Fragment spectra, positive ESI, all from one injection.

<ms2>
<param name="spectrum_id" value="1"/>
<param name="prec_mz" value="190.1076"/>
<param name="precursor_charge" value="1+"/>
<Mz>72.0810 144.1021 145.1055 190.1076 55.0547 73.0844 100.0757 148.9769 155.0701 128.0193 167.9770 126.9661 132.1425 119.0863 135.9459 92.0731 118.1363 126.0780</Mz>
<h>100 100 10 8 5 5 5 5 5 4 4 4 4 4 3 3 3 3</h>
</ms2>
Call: The ion is C8H16NO4+. Class: Carboxylic acids and derivatives. tR 1.8 min.
Annotated peaks: 190.1076 precursor; 155.0701 C8H11O3+; 144.1021 C7H14NO2+; 100.0757 C5H10NO+; 72.0810 C4H10N+; 55.0547 C4H7+

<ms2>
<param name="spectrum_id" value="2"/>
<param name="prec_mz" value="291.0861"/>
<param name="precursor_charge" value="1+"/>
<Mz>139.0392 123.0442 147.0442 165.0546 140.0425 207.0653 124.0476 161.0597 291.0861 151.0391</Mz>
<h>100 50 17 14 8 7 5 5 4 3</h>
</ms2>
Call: [M+H]+, C15H14O6, Oc1cc(O)c2c(c1)OC(c1ccc(O)c(O)c1)C(O)C2, epicatechin [level 2] Ambiguous: 3`,4,4`,5,7-Pentahydroxyflavan (Oc1cc(O)c2c(c1)OC(c1ccc(O)c(O)c1)CC2O) fits too. tR 2.1 min.
Annotated peaks: 291.0861 precursor; 207.0653 C11H11O4+; 165.0546 C9H9O3+; 161.0597 C10H9O2+; 151.0391 C8H7O3+; 147.0442 C9H7O2+; 139.0392 C7H7O3+; 123.0442 C7H7O2+

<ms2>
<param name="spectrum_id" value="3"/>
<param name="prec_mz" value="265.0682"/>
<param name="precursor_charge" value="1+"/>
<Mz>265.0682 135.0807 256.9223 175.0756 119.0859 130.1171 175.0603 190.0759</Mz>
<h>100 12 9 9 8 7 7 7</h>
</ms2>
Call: Likely formula C11H14O6 ([M+Na]+, ion C11H14NaO6+). Class: Organooxygen compounds. This ion alone may not settle the call. tR 1.4 min.
Annotated peaks: 265.0682 precursor; 175.0603 C7H11O5+; 135.0807 C9H11O+; 119.0859 C9H11+

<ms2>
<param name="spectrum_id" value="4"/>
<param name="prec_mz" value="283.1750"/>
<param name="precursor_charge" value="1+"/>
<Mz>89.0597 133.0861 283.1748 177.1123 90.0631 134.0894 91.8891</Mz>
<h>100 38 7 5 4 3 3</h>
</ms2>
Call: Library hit: Hexaethylene glycol; C12H26O7; [M+H]+; O(CCO)CCOCCOCCOCCOCCO. Compound class: Organic oxygen compounds > Organooxygen compounds. tR 1.9 min.
Annotated peaks: 283.1748 precursor; 177.1123 C8H17O4+; 133.0861 C6H13O3+; 89.0597 C4H9O2+

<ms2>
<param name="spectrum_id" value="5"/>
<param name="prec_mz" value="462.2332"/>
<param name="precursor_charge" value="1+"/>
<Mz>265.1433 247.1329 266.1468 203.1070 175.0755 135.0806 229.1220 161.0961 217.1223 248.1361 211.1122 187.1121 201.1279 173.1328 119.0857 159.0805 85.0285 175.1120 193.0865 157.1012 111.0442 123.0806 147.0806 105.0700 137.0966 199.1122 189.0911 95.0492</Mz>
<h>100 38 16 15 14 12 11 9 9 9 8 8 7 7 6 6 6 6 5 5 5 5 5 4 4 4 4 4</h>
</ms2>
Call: Likely formula C21H32O10 ([M+NH4]+, ion C21H36NO10+). tR 1.9 min.
Annotated peaks: 265.1433 C15H21O4+; 247.1329 C15H19O3+; 229.1220 C15H17O2+; 217.1223 C14H17O2+; 211.1122 C15H15O+; 203.1070 C13H15O2+; 201.1279 C14H17O+; 199.1122 C14H15O+; 193.0865 C11H13O3+; 189.0911 C12H13O2+; 187.1121 C13H15O+; 175.1120 C12H15O+; 175.0755 C11H11O2+; 173.1328 C13H17+; 161.0961 C11H13O+; 159.0805 C11H11O+; 157.1012 C12H13+; 147.0806 C10H11O+; 137.0966 C9H13O+; 135.0806 C9H11O+; 123.0806 C8H11O+; 119.0857 C9H11+; 111.0442 C6H7O2+; 105.0700 C8H9+; 95.0492 C6H7O+; 85.0285 C4H5O2+
Candidates for C21H32O10 [M+NH4]+, with the chance of each: dihydrophaseic acid 4-O-glucoside, CC(C=CC1(O)C2(C)COC1(C)CC(OC1OC(CO)C(O)C(O)C1O)C2)=CC(=O)O: 28%; CC1C2(OC3OC(CO)C(O)C(O)C3O)CC34CC(=O)OC3(CC(O)C4C)C1(C)CO2: 5%; not listed: 67%

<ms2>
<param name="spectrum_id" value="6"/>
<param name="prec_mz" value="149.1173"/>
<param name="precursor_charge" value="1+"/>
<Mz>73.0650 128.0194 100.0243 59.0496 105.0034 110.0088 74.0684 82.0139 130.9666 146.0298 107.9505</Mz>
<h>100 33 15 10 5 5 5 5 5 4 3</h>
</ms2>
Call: Likely formula C7H16O3 ([M+H]+, ion C7H17O3+). Class: Organooxygen compounds. tR 1.9 min.
Annotated peaks: 73.0650 C4H9O+; 59.0496 C3H7O+

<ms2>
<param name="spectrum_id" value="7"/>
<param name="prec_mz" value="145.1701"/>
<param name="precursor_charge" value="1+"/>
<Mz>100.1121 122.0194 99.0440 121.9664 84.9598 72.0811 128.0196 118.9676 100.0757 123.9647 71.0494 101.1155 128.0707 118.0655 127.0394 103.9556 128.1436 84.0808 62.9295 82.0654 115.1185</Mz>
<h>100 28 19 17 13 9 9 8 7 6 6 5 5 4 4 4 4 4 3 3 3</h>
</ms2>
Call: Likely formula C8H20N2 ([M+H]+, ion C8H21N2+). Class: Organonitrogen compounds. tR 1.4 min.
Annotated peaks: 100.1121 C6H14N+; 72.0811 C4H10N+

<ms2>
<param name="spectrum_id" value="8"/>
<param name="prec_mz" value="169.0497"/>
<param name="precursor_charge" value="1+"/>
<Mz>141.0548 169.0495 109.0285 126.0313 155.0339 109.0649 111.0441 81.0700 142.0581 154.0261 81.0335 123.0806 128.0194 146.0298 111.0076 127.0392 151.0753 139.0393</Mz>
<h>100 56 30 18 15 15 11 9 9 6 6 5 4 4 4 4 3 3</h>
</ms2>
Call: The ion is C8H9O4+. tR 1.9 min.
Annotated peaks: 169.0495 precursor; 155.0339 C7H7O4+; 141.0548 C7H9O3+; 126.0313 C6H6O3+•; 111.0441 C6H7O2+; 109.0285 C6H5O2+; 81.0700 C6H9+; 81.0335 C5H5O+

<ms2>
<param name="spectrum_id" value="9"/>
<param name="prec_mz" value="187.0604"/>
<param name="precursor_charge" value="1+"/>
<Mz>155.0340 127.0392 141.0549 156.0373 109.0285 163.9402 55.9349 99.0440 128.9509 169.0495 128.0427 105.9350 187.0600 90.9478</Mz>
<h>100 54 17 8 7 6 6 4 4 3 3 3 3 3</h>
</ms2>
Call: Likely formula C8H10O5 ([M+H]+, ion C8H11O5+). tR 2.0 min.
Annotated peaks: 187.0600 precursor; 155.0340 C7H7O4+; 141.0549 C7H9O3+; 127.0392 C6H7O3+; 109.0285 C6H5O2+; 99.0440 C5H7O2+
Candidates for C8H10O5 [M+H]+, with the chance of each: methyl 2-(3-methoxy-5-oxo-2H-furan-2-yl)acetate, COC(=O)CC1OC(=O)C=C1OC: 33%; methyl 2-(4-hydroxy-3-methyl-5-oxo-2H-furan-2-yl)acetate, COC(=O)CC1OC(=O)C(O)=C1C: 4%; methyl 3-(2,5-dioxooxolan-3-yl)propanoate, COC(=O)CCC1CC(=O)OC1=O: 3%; not listed: 60%

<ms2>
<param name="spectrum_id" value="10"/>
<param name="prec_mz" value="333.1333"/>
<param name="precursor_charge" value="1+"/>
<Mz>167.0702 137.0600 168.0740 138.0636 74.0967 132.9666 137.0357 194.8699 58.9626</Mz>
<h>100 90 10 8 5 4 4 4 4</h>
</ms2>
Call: The ion is C18H21O6+. tR 2.0 min.
Annotated peaks: 167.0702 C9H11O3+; 137.0600 C8H9O2+

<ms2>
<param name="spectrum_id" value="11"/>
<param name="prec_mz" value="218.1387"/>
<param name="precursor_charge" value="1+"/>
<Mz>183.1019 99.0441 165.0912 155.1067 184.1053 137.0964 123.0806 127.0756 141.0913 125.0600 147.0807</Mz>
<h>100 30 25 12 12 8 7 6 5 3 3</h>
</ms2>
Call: Likely formula C10H16O4 ([M+NH4]+, ion C10H20NO4+). tR 1.6 min.
Annotated peaks: 183.1019 C10H15O3+; 165.0912 C10H13O2+; 155.1067 C9H15O2+; 141.0913 C8H13O2+; 137.0964 C9H13O+; 127.0756 C7H11O2+; 123.0806 C8H11O+; 99.0441 C5H7O2+
Candidates for C10H16O4 [M+NH4]+, with the chance of each: 6,9-dioxo-decanoic acid, CC(=O)CCC(=O)CCCCC(=O)O: 18%; not listed: 82%

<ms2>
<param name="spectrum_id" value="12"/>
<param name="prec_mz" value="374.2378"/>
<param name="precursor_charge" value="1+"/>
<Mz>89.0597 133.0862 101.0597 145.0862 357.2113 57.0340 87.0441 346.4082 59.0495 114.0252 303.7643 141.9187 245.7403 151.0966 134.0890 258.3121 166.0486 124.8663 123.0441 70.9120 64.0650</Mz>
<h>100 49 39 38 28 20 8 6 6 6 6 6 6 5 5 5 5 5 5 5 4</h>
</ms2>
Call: Likely formula C15H32O9 ([M+NH4]+, ion C15H36NO9+). tR 2.1 min.
Annotated peaks: 357.2113 C15H33O9+; 151.0966 C6H15O4+; 145.0862 C7H13O3+; 133.0862 C6H13O3+; 123.0441 C7H7O2+; 101.0597 C5H9O2+; 89.0597 C4H9O2+; 87.0441 C4H7O2+; 59.0495 C3H7O+; 57.0340 C3H5O+
Candidates for C15H32O9 [M+NH4]+, with the chance of each: 1,3-bis[2-[2-(2-hydroxyethoxy)ethoxy]ethoxy]propan-2-ol, OCCOCCOCCOCC(O)COCCOCCOCCO: 32%; OCCOCCOCC(COCCOCCO)OCCOCCO: 7%; OCCOCCOCCOCCOCCOCCOCC(O)CO: 4%; not listed: 57%

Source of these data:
Organism: Homo sapiens
Mass spectrometer: Q Exactive
Preparation in this study: Swab extracts dissolved in methanol:water (50:50); 5 ul injection; Q Exactive Thermo mass spectrometer, LC-MS/MS.
Study design: Pilot test of skin swab samples from people analysed by untargeted LC-MS/MS.
This injection: method: Q Exactive, LC-MS/MS; material: skin swab; extract: methanol:water (50:50)
Title: CMI Loreal pilot swab samples test
Repository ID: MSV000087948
